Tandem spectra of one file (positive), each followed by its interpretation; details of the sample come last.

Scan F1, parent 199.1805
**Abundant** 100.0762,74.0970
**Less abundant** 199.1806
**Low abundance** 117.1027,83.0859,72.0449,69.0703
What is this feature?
Likely formula C11H22N2O ([M+H]+, ion C11H23N2O+). Retention 828 s.
Possible structures for C11H22N2O [M+H]+ (probability): 3-cyclohexyl-1,1-diethylurea, CCN(CC)C(=O)NC1CCCCC1 0.20; something else 0.80
Peak formulas, by exact mass: 72.0449: C3H6NO+ loss of C8H17N; 74.0970: C4H12N+ loss of C7H11NO; 83.0859: C6H11+ loss of C5H12N2O; 100.0762: C5H10NO+ loss of C6H13N; 199.1806: precursor

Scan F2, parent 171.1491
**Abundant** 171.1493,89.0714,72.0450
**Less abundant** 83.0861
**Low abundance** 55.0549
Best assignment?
Likely formula C9H18N2O ([M+H]+, ion C9H19N2O+). Retention 832 s.
Possible structures for C9H18N2O [M+H]+ (probability): 3-Cyclohexyl-1,1-dimethylurea, CN(C)C(=O)NC1CCCCC1 0.28; something else 0.72
Peak formulas, by exact mass: 55.0549: C4H7+ loss of C5H12N2O; 72.0450: C3H6NO+ loss of C6H13N; 83.0861: C6H11+ loss of C3H8N2O; 89.0714: C3H9N2O+ loss of C6H10; 171.1493: precursor

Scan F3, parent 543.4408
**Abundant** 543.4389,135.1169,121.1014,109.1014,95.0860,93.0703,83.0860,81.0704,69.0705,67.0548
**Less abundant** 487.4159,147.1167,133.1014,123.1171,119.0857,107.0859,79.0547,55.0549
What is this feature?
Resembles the [M+H]+ spectrum of DG 36:6 (m/z 613.4827); the precursor differs by -C4H6O. (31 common, 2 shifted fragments) Formula C35H58O4, [M+H]+. Treat the relationship as a lead only. Retention 833 s.
Peak formulas, by exact mass: 55.0549: C4H7+; 67.0548: C5H7+; 69.0705: C5H9+; 79.0547: C6H7+; 81.0704: C6H9+; 83.0860: C6H11+; 93.0703: C7H9+; 95.0860: C7H11+; 107.0859: C8H11+; 109.1014: C8H13+; 119.0857: C9H11+; 121.1014: C9H13+; 123.1171: C9H15+; 133.1014: C10H13+; 135.1169: C10H15+; 147.1167: C11H15+; 543.4389: precursor

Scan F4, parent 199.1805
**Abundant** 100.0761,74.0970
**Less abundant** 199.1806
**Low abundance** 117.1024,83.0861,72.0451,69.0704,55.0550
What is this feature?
Likely formula C11H22N2O ([M+H]+, ion C11H23N2O+). Retention 834 s.
Possible structures for C11H22N2O [M+H]+ (probability): 3-cyclohexyl-1,1-diethylurea, CCN(CC)C(=O)NC1CCCCC1 0.20; something else 0.80
Peak formulas, by exact mass: 72.0451: C3H6NO+ loss of C8H17N; 74.0970: C4H12N+ loss of C7H11NO; 83.0861: C6H11+ loss of C5H12N2O; 100.0761: C5H10NO+ loss of C6H13N; 199.1806: precursor

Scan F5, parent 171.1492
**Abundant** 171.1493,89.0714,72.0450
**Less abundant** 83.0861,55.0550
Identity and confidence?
Likely formula C9H18N2O ([M+H]+, ion C9H19N2O+). Retention 838 s.
Possible structures for C9H18N2O [M+H]+ (probability): 3-Cyclohexyl-1,1-dimethylurea, CN(C)C(=O)NC1CCCCC1 0.28; something else 0.72
Peak formulas, by exact mass: 55.0550: C4H7+ loss of C5H12N2O; 72.0450: C3H6NO+ loss of C6H13N; 83.0861: C6H11+ loss of C3H8N2O; 89.0714: C3H9N2O+ loss of C6H10; 171.1493: precursor

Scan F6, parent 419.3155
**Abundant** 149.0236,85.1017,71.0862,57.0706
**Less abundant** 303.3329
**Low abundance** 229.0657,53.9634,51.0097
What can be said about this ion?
Ion C26H43O4+; neutral C26H42O4, RDBE 6; structure open. Retention 839 s.
Peak formulas, by exact mass: 57.0706: C4H9+; 71.0862: C5H11+; 85.1017: C6H13+; 149.0236: C8H5O3+

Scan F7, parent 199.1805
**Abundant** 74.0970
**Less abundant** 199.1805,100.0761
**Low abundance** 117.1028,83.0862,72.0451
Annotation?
Likely formula C11H22N2O ([M+H]+, ion C11H23N2O+). Likely class: Organic carbonic acids and derivatives. Retention 840 s.
Possible structures for C11H22N2O [M+H]+ (probability): 3-cyclohexyl-1,1-diethylurea, CCN(CC)C(=O)NC1CCCCC1 0.20; something else 0.80
Peak formulas, by exact mass: 72.0451: C3H6NO+ loss of C8H17N; 74.0970: C4H12N+ loss of C7H11NO; 83.0862: C6H11+ loss of C5H12N2O; 100.0761: C5H10NO+ loss of C6H13N; 199.1805: precursor

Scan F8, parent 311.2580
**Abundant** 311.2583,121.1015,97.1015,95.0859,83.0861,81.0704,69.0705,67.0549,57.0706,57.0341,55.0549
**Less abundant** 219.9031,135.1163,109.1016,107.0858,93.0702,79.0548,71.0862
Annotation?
Composition C19H35O3+; not identified further. Retention 843 s.
Peak formulas, by exact mass: 55.0549: C4H7+; 57.0341: C3H5O+; 57.0706: C4H9+; 67.0549: C5H7+; 69.0705: C5H9+; 71.0862: C5H11+; 79.0548: C6H7+; 81.0704: C6H9+; 83.0861: C6H11+; 93.0702: C7H9+; 95.0859: C7H11+; 97.1015: C7H13+; 107.0858: C8H11+; 109.1016: C8H13+; 121.1015: C9H13+ loss of C10H22O3; 135.1163: C10H15+ loss of C9H20O3; 311.2583: precursor

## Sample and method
Organism or sample type: Stanieria cyanosphaera SAG 33.87
MS platform: Q Exactive HF
Setting: shaking flask culture
Material: cell pellet
Extract: 80% methanol
Title: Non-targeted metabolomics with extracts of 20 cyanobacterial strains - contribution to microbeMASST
Keywords: Cyanobacteria, Non-targeted metabolomics
